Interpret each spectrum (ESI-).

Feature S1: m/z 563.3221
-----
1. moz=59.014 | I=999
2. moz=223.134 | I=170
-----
Unknown. Collision energy 27.5.

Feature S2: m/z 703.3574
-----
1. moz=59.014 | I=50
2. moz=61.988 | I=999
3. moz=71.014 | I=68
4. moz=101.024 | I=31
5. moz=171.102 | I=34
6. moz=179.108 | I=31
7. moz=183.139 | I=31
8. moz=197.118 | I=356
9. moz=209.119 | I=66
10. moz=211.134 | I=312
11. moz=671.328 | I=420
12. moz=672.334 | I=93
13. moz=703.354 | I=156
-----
No confident match or formula. Collision energy 27.5.

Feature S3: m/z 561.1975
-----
1. moz=61.988 | I=77
2. moz=65.003 | I=74 | id=C4HO-
3. moz=121.066 | I=86 | id=C8H9O-
4. moz=123.045 | I=123 | id=C7H7O2-
5. moz=135.045 | I=152 | id=C8H7O2-
6. moz=145.066 | I=111 | id=C10H9O-
7. moz=150.032 | I=159 | id=C8H6O3-•
8. moz=151.040 | I=276 | id=C8H7O3-
9. moz=163.076 | I=116 | id=C10H11O2-
10. moz=175.040 | I=83 | id=C10H7O3-
11. moz=177.019 | I=125 | id=C9H5O4-
12. moz=187.076 | I=135 | id=C12H11O2-
13. moz=203.035 | I=61 | id=C11H7O4-
14. moz=205.087 | I=228 | id=C12H13O3-
15. moz=217.051 | I=71 | id=C12H9O4-
16. moz=231.066 | I=613 | id=C13H11O4-
17. moz=232.074 | I=173 | id=C13H12O4-•
18. moz=259.061 | I=135 | id=C14H11O5-
19. moz=365.103 | I=999 | id=C21H17O6-
20. moz=366.106 | I=73
21. moz=383.113 | I=448 | id=C21H19O7-
22. moz=529.171 | I=455 | id=C27H29O11-
-----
C28H33O12-; most likely C28H34O12 as [M-H]-. No structure assigned. (p = 0.99). Collision energy 27.5.

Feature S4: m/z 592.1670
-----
1. moz=61.988 | I=999
2. moz=365.103 | I=48 | id=C21H17O6-
3. moz=383.114 | I=51 | id=C21H19O7-
-----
Formula only (level 4): ion C27H30NO14-; adduct uncertain. Collision energy 27.5.

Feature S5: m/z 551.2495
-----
1. moz=57.034 | I=33 | id=C3H5O-
2. moz=59.014 | I=59 | id=C2H3O2-
3. moz=71.014 | I=44 | id=C3H3O2-
4. moz=93.035 | I=36 | id=C6H5O-
5. moz=109.030 | I=65 | id=C6H5O2-
6. moz=123.009 | I=121
7. moz=124.017 | I=62 | id=C6H4O3-•
8. moz=125.024 | I=270 | id=C6H5O3-
9. moz=137.024 | I=118 | id=C7H5O3-
10. moz=139.004 | I=45
11. moz=139.040 | I=42 | id=C7H7O3-
12. moz=139.077 | I=43 | id=C8H11O2-
13. moz=151.004 | I=85
14. moz=167.035 | I=54 | id=C8H7O4-
15. moz=168.006 | I=36 | id=C7H4O5-•
16. moz=169.014 | I=194 | id=C7H5O5-
17. moz=203.071 | I=49 | id=C12H11O3-
18. moz=211.024 | I=48 | id=C9H7O6-
19. moz=245.082 | I=45 | id=C14H13O4-
20. moz=271.066 | I=53
21. moz=289.072 | I=263 | id=C15H13O6-
22. moz=551.251 | I=999 | id=C28H39O11- precursor
-----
Ion formula probably C28H39O11-. (p = 0.84). Collision energy 27.5.

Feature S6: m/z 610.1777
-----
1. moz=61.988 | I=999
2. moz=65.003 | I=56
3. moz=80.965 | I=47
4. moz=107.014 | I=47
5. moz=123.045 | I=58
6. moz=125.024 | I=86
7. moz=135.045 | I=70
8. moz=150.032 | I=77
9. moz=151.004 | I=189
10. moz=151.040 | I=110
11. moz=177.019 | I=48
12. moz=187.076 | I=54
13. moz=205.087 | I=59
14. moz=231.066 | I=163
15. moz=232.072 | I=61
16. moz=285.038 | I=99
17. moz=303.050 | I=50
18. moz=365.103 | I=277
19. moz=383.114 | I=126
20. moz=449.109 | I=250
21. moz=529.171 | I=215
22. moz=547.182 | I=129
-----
No confident match or formula. Collision energy 27.5.

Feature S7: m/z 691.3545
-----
1. moz=59.014 | I=66 | id=C2H3O2-
2. moz=61.988 | I=65
3. moz=71.014 | I=99 | id=C3H3O2-
4. moz=83.050 | I=43 | id=C5H7O-
5. moz=89.024 | I=65 | id=C3H5O3-
6. moz=101.024 | I=65 | id=C4H5O3-
7. moz=165.128 | I=104 | id=C11H17O-
8. moz=183.139 | I=999 | id=C11H19O2-
9. moz=184.142 | I=50
10. moz=201.113 | I=500 | id=C10H17O4-
11. moz=207.102 | I=57 | id=C12H15O3-
12. moz=209.118 | I=592 | id=C12H17O3-
13. moz=210.122 | I=56
14. moz=227.129 | I=157 | id=C12H19O4-
15. moz=235.082 | I=49 | id=C9H15O7-
16. moz=253.093 | I=101 | id=C9H17O8-
17. moz=289.072 | I=46 | id=C15H13O6-
18. moz=647.328 | I=356 | id=C31H51O14-
19. moz=648.337 | I=74
20. moz=673.344 | I=712 | id=C33H53O14-
21. moz=674.349 | I=160
22. moz=691.353 | I=245 | id=C33H55O15- precursor
-----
Ion formula C33H55O15-; adduct and structure open. (p = 0.96). Collision energy 27.5.

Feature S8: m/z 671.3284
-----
1. moz=59.014 | I=79 | id=C2H3O2-
2. moz=71.014 | I=60 | id=C3H3O2-
3. moz=83.050 | I=71 | id=C5H7O-
4. moz=97.029 | I=55 | id=C5H5O2-
5. moz=99.009 | I=69 | id=C4H3O3-
6. moz=101.024 | I=59 | id=C4H5O3-
7. moz=109.066 | I=68 | id=C7H9O-
8. moz=125.097 | I=46 | id=C8H13O-
9. moz=163.113 | I=131 | id=C11H15O-
10. moz=165.129 | I=38
11. moz=181.123 | I=98 | id=C11H17O2-
12. moz=207.102 | I=405 | id=C12H15O3-
13. moz=209.118 | I=999 | id=C12H17O3-
14. moz=210.121 | I=64
15. moz=225.113 | I=671 | id=C12H17O4-
16. moz=226.115 | I=38
17. moz=227.129 | I=161 | id=C12H19O4-
18. moz=243.124 | I=73 | id=C12H19O5-
19. moz=253.092 | I=60
20. moz=461.203 | I=186 | id=C21H33O11-
21. moz=653.318 | I=192 | id=C33H49O13-
22. moz=671.327 | I=215 | id=C33H51O14- precursor
-----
C33H51O14-; most likely C33H52O14 as [M-H]-. No structure assigned. (p = 0.80). Collision energy 27.5.

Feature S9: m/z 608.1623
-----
1. moz=61.988 | I=999
2. moz=247.061 | I=33
3. moz=381.098 | I=53 | id=C21H17O7-
4. moz=399.108 | I=65 | id=C21H19O8-
5. moz=545.167 | I=45
-----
The ion is best explained as C27H30NO15-. Collision energy 27.5.

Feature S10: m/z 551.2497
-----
1. moz=59.014 | I=72 | id=C2H3O2-
2. moz=61.988 | I=39
3. moz=71.014 | I=79 | id=C3H3O2-
4. moz=95.014 | I=44 | id=C5H3O2-
5. moz=109.030 | I=268 | id=C6H5O2-
6. moz=121.030 | I=140 | id=C7H5O2-
7. moz=123.009 | I=91
8. moz=125.025 | I=55 | id=C6H5O3-
9. moz=137.024 | I=160 | id=C7H5O3-
10. moz=139.004 | I=64
11. moz=139.040 | I=38 | id=C7H7O3-
12. moz=153.019 | I=407 | id=C7H5O4-
13. moz=153.056 | I=150 | id=C8H9O3-
14. moz=168.006 | I=58 | id=C7H4O5-•
15. moz=169.014 | I=42 | id=C7H5O5-
16. moz=181.014 | I=74 | id=C8H5O5-
17. moz=182.022 | I=64 | id=C8H6O5-•
18. moz=183.030 | I=54 | id=C8H7O5-
19. moz=197.045 | I=415 | id=C9H9O5-
20. moz=257.082 | I=127 | id=C15H13O4-
21. moz=482.107 | I=74
22. moz=551.250 | I=999 | id=C28H39O11- precursor
-----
Ion formula probably C28H39O11-. (p = 0.83). Collision energy 27.5.

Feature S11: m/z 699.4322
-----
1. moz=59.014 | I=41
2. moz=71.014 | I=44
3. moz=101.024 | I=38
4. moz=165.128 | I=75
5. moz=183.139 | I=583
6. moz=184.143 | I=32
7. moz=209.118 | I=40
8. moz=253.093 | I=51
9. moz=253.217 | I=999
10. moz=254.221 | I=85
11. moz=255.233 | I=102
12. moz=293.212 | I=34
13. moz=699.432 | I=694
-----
No confident match or formula. Collision energy 27.5.

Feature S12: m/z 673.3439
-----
1. moz=59.014 | I=59 | id=C2H3O2-
2. moz=71.014 | I=53 | id=C3H3O2-
3. moz=101.024 | I=36
4. moz=165.128 | I=95 | id=C11H17O-
5. moz=183.139 | I=999 | id=C11H19O2-
6. moz=184.142 | I=52
7. moz=209.118 | I=114 | id=C12H17O3-
8. moz=211.134 | I=66 | id=C12H19O3-
9. moz=227.129 | I=86 | id=C12H19O4-
10. moz=253.092 | I=34
11. moz=463.218 | I=56 | id=C21H35O11-
12. moz=629.353 | I=52 | id=C32H53O12-
13. moz=655.333 | I=57 | id=C33H51O13-
14. moz=673.344 | I=637 | id=C33H53O14- precursor
-----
Ion formula C33H53O14-; adduct and structure open. (p = 0.98). Collision energy 27.5.

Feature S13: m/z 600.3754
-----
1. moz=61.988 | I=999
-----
Unassigned. Collision energy 27.5.

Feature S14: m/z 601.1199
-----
1. moz=57.034 | I=92 | id=C3H5O-
2. moz=61.988 | I=136
3. moz=83.014 | I=67 | id=C4H3O2-
4. moz=123.045 | I=69 | id=C7H7O2-
5. moz=125.024 | I=999 | id=C6H5O3-
6. moz=149.024 | I=68 | id=C8H5O3-
7. moz=151.004 | I=156
8. moz=151.040 | I=84 | id=C8H7O3-
9. moz=152.012 | I=80
10. moz=153.020 | I=116 | id=C7H5O4-
11. moz=169.014 | I=129 | id=C7H5O5-
12. moz=175.040 | I=188 | id=C10H7O3-
13. moz=177.019 | I=223 | id=C9H5O4-
14. moz=178.999 | I=128
15. moz=199.040 | I=111 | id=C12H7O3-
16. moz=217.050 | I=119 | id=C12H9O4-
17. moz=241.050 | I=81 | id=C14H9O4-
18. moz=285.040 | I=867 | id=C15H9O6-
19. moz=286.044 | I=65
20. moz=303.051 | I=997 | id=C15H11O7-
21. moz=387.143 | I=65
22. moz=601.117 | I=87 | id=C28H25O15- precursor
-----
Ion formula C28H25O15-; adduct and structure open. (p = 1.00). Collision energy 27.5.

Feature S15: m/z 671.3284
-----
1. moz=59.014 | I=90 | id=C2H3O2-
2. moz=71.014 | I=80 | id=C3H3O2-
3. moz=89.024 | I=39 | id=C3H5O3-
4. moz=97.030 | I=59 | id=C5H5O2-
5. moz=101.024 | I=67 | id=C4H5O3-
6. moz=109.066 | I=51 | id=C7H9O-
7. moz=163.113 | I=109 | id=C11H15O-
8. moz=165.128 | I=100 | id=C11H17O-
9. moz=181.123 | I=189 | id=C11H17O2-
10. moz=183.139 | I=858 | id=C11H19O2-
11. moz=184.142 | I=45
12. moz=207.103 | I=462 | id=C12H15O3-
13. moz=209.118 | I=316 | id=C12H17O3-
14. moz=225.113 | I=711 | id=C12H17O4-
15. moz=226.117 | I=46
16. moz=227.129 | I=109 | id=C12H19O4-
17. moz=235.082 | I=51 | id=C9H15O7-
18. moz=243.123 | I=41 | id=C12H19O5-
19. moz=253.093 | I=69 | id=C9H17O8-
20. moz=461.203 | I=131 | id=C21H33O11-
21. moz=463.218 | I=51 | id=C21H35O11-
22. moz=671.328 | I=999 | id=C33H51O14- precursor
-----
Formula only (level 4): C33H52O14, [M-H]-. Collision energy 27.5.

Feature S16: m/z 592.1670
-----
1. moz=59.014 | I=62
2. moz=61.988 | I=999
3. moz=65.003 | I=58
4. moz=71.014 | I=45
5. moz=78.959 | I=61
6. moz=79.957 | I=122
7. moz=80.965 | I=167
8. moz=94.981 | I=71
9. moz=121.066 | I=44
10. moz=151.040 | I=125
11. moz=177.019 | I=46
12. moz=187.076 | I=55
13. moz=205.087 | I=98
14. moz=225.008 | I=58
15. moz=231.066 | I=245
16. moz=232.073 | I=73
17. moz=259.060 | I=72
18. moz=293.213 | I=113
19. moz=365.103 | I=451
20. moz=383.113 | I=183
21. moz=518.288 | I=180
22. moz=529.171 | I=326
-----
No confident match or formula. Collision energy 27.5.

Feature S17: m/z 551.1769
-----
1. moz=91.019 | I=125
2. moz=108.022 | I=167 | id=C6H4O2-•
3. moz=109.030 | I=35
4. moz=123.009 | I=73
5. moz=125.024 | I=40 | id=C6H5O3-
6. moz=135.009 | I=132
7. moz=152.012 | I=154 | id=C7H4O4-•
8. moz=169.014 | I=38
9. moz=243.066 | I=999 | id=C14H11O4-
10. moz=244.069 | I=49
11. moz=551.175 | I=45 | id=C26H31O13- precursor
-----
C26H31O13-; most likely C26H32O13 as [M-H]-. No structure assigned. (p = 0.99). Collision energy 27.5.
Candidates for C26H32O13 [M-H]-, with the chance of each: benzyl 2-neohesperidosyloxy-6-hydroxybenzoate, CC1OC(OC2C(Oc3cccc(O)c3C(=O)OCc3ccccc3)OC(CO)C(O)C2O)C(O)C(O)C1O (0.07); CC1OC(OCC2OC(Oc3ccc(C(=O)OCc4ccccc4)c(O)c3)C(O)C(O)C2O)C(O)C(O)C1O (in silico) (0.03); not listed (0.90)

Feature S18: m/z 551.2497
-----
1. moz=59.014 | I=65 | id=C2H3O2-
2. moz=61.988 | I=27
3. moz=71.014 | I=42 | id=C3H3O2-
4. moz=85.030 | I=24 | id=C4H5O2-
5. moz=89.025 | I=21 | id=C3H5O3-
6. moz=101.024 | I=36 | id=C4H5O3-
7. moz=107.014 | I=37
8. moz=111.009 | I=18 | id=C5H3O3-
9. moz=123.009 | I=102
10. moz=125.024 | I=160 | id=C6H5O3-
11. moz=137.024 | I=18 | id=C7H5O3-
12. moz=139.004 | I=45
13. moz=140.012 | I=31 | id=C6H4O4-•
14. moz=151.004 | I=89
15. moz=168.006 | I=39 | id=C7H4O5-•
16. moz=169.014 | I=195 | id=C7H5O5-
17. moz=211.025 | I=50 | id=C9H7O6-
18. moz=271.045 | I=41
19. moz=343.249 | I=19
20. moz=371.244 | I=31 | id=C20H35O6-
21. moz=389.254 | I=173
22. moz=551.249 | I=999 | id=C28H39O11- precursor
-----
Ion formula C28H39O11-; adduct and structure open. (p = 0.99). Collision energy 27.5.

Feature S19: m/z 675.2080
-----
1. moz=57.034 | I=122 | id=C3H5O-
2. moz=61.988 | I=163
3. moz=109.029 | I=182 | id=C6H5O2-
4. moz=123.045 | I=144 | id=C7H7O2-
5. moz=125.024 | I=999 | id=C6H5O3-
6. moz=137.025 | I=195 | id=C7H5O3-
7. moz=151.040 | I=125 | id=C8H7O3-
8. moz=161.025 | I=205 | id=C9H5O3-
9. moz=165.019 | I=76 | id=C8H5O4-
10. moz=179.072 | I=136 | id=C10H11O3-
11. moz=203.071 | I=93 | id=C12H11O3-
12. moz=205.051 | I=87 | id=C11H9O4-
13. moz=223.098 | I=270 | id=C12H15O4-
14. moz=245.081 | I=111 | id=C14H13O4-
15. moz=289.072 | I=601 | id=C15H13O6-
16. moz=290.074 | I=72
17. moz=385.130 | I=153 | id=C21H21O7-
18. moz=407.078 | I=103 | id=C22H15O8-
19. moz=451.103 | I=95 | id=C24H19O9-
20. moz=505.151 | I=183 | id=C28H25O9-
21. moz=523.160 | I=238 | id=C28H27O10-
22. moz=675.203 | I=98 | id=C36H35O13- precursor
-----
Ion formula C36H35O13-; adduct and structure open. (p = 0.98). Collision energy 27.5.

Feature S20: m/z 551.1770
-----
1. moz=59.014 | I=194 | id=C2H3O2-
2. moz=71.014 | I=361 | id=C3H3O2-
3. moz=73.029 | I=105 | id=C3H5O2-
4. moz=85.030 | I=121 | id=C4H5O2-
5. moz=89.024 | I=119 | id=C3H5O3-
6. moz=93.035 | I=970 | id=C6H5O-
7. moz=99.009 | I=109 | id=C4H3O3-
8. moz=101.024 | I=202 | id=C4H5O3-
9. moz=109.029 | I=73 | id=C6H5O2-
10. moz=113.024 | I=145 | id=C5H5O3-
11. moz=137.024 | I=734 | id=C7H5O3-
12. moz=137.060 | I=68 | id=C8H9O2-
13. moz=161.045 | I=224 | id=C6H9O5-
14. moz=165.128 | I=124 | id=C11H17O-
15. moz=183.139 | I=304 | id=C11H19O2-
16. moz=227.129 | I=348 | id=C12H19O4-
17. moz=329.160 | I=114 | id=C16H25O7-
18. moz=387.130 | I=127 | id=C17H23O10-
19. moz=389.181 | I=219
20. moz=429.104 | I=73 | id=C18H21O12-
21. moz=431.119 | I=999 | id=C18H23O12-
22. moz=432.122 | I=70
-----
C26H31O13-; most likely C26H32O13 as [M-H]-. No structure assigned. (p = 0.97). Collision energy 27.5.

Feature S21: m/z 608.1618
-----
1. moz=57.034 | I=62 | id=C3H5O-
2. moz=61.988 | I=999
3. moz=65.003 | I=166 | id=C4HO-
4. moz=83.014 | I=71 | id=C4H3O2-
5. moz=107.014 | I=189
6. moz=125.024 | I=522 | id=C6H5O3-
7. moz=151.004 | I=815
8. moz=152.011 | I=90
9. moz=153.019 | I=62 | id=C7H5O4-
10. moz=165.019 | I=71 | id=C8H5O4-
11. moz=174.032 | I=60
12. moz=178.999 | I=140
13. moz=203.071 | I=162 | id=C12H11O3-
14. moz=215.071 | I=73
15. moz=229.087 | I=132 | id=C14H13O3-
16. moz=272.068 | I=70
17. moz=273.076 | I=242 | id=C15H13O5-
18. moz=363.087 | I=64 | id=C21H15O6-
19. moz=381.097 | I=370 | id=C21H17O7-
20. moz=399.108 | I=404 | id=C21H19O8-
21. moz=419.134 | I=345 | id=C21H23O9-
22. moz=545.167 | I=292
-----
Ion formula C27H30NO15-; adduct and structure open. (p = 0.93). Collision energy 27.5.

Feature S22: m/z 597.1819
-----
1. moz=87.009 | I=87 | id=C3H3O3-
2. moz=111.009 | I=96 | id=C5H3O3-
3. moz=112.988 | I=59 | id=C4HO4-
4. moz=122.037 | I=104 | id=C7H6O2-•
5. moz=149.024 | I=180 | id=C8H5O3-
6. moz=150.032 | I=858 | id=C8H6O3-•
7. moz=164.048 | I=76
8. moz=165.056 | I=999 | id=C9H9O3-
9. moz=173.009 | I=70 | id=C6H5O6-
10. moz=174.017 | I=58
11. moz=179.071 | I=54 | id=C10H11O3-
12. moz=180.043 | I=74
13. moz=181.051 | I=63 | id=C9H9O4-
14. moz=195.066 | I=515 | id=C10H11O4-
15. moz=209.082 | I=57 | id=C11H13O4-
16. moz=221.082 | I=54 | id=C12H13O4-
17. moz=265.071 | I=54 | id=C13H13O6-
18. moz=277.072 | I=115 | id=C14H13O6-
19. moz=337.093 | I=290 | id=C16H17O8-
20. moz=461.145 | I=282 | id=C23H25O10-
21. moz=579.170 | I=100
22. moz=597.183 | I=728 | id=C27H33O15- precursor
-----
Ion formula C27H33O15-; adduct and structure open. (p = 0.95). Collision energy 27.5.

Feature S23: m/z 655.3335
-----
1. moz=57.034 | I=40 | id=C3H5O-
2. moz=59.014 | I=271 | id=C2H3O2-
3. moz=61.988 | I=189
4. moz=71.014 | I=116 | id=C3H3O2-
5. moz=83.050 | I=72 | id=C5H7O-
6. moz=87.009 | I=55 | id=C3H3O3-
7. moz=89.024 | I=68 | id=C3H5O3-
8. moz=101.025 | I=71 | id=C4H5O3-
9. moz=161.097 | I=124 | id=C11H13O-
10. moz=161.134 | I=43 | id=C12H17-
11. moz=163.113 | I=48 | id=C11H15O-
12. moz=187.113 | I=148 | id=C13H15O-
13. moz=189.092 | I=89 | id=C12H13O2-
14. moz=205.123 | I=53 | id=C13H17O2-
15. moz=207.103 | I=51 | id=C12H15O3-
16. moz=209.118 | I=999 | id=C12H17O3-
17. moz=227.129 | I=63 | id=C12H19O4-
18. moz=249.113 | I=52 | id=C14H17O4-
19. moz=253.092 | I=57 | id=C9H17O8-
20. moz=267.124 | I=44 | id=C14H19O5-
21. moz=637.323 | I=54 | id=C33H49O12-
22. moz=655.333 | I=776 | id=C33H51O13- precursor
-----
The ion is best explained as C33H51O13-. Collision energy 27.5.

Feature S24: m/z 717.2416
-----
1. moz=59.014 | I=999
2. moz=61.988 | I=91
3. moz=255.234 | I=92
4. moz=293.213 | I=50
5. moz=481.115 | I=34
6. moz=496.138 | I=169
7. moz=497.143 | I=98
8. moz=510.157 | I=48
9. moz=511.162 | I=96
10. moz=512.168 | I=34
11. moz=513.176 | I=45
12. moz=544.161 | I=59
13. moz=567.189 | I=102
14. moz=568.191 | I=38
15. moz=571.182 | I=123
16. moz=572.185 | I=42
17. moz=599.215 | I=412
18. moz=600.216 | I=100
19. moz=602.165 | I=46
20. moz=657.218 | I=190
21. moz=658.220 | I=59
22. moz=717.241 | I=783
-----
No annotation. Collision energy 27.5.

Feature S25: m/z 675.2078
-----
1. moz=57.034 | I=118 | id=C3H5O-
2. moz=109.029 | I=181 | id=C6H5O2-
3. moz=123.045 | I=152 | id=C7H7O2-
4. moz=125.024 | I=999 | id=C6H5O3-
5. moz=137.024 | I=201 | id=C7H5O3-
6. moz=151.040 | I=165 | id=C8H7O3-
7. moz=161.024 | I=181 | id=C9H5O3-
8. moz=175.040 | I=114 | id=C10H7O3-
9. moz=179.071 | I=120 | id=C10H11O3-
10. moz=187.040 | I=87 | id=C11H7O3-
11. moz=203.071 | I=88 | id=C12H11O3-
12. moz=223.097 | I=220 | id=C12H15O4-
13. moz=245.082 | I=84 | id=C14H13O4-
14. moz=289.072 | I=477 | id=C15H13O6-
15. moz=371.113 | I=123 | id=C20H19O7-
16. moz=385.129 | I=221 | id=C21H21O7-
17. moz=407.077 | I=187 | id=C22H15O8-
18. moz=451.103 | I=113 | id=C24H19O9-
19. moz=505.150 | I=343 | id=C28H25O9-
20. moz=523.161 | I=689 | id=C28H27O10-
21. moz=524.165 | I=111
22. moz=675.209 | I=152 | id=C36H35O13- precursor
-----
Ion formula C36H35O13-; adduct and structure open. (p = 0.98). Collision energy 27.5.

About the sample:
Source given for the study: Saraca dives
Acquired on: Q Exactive
Title: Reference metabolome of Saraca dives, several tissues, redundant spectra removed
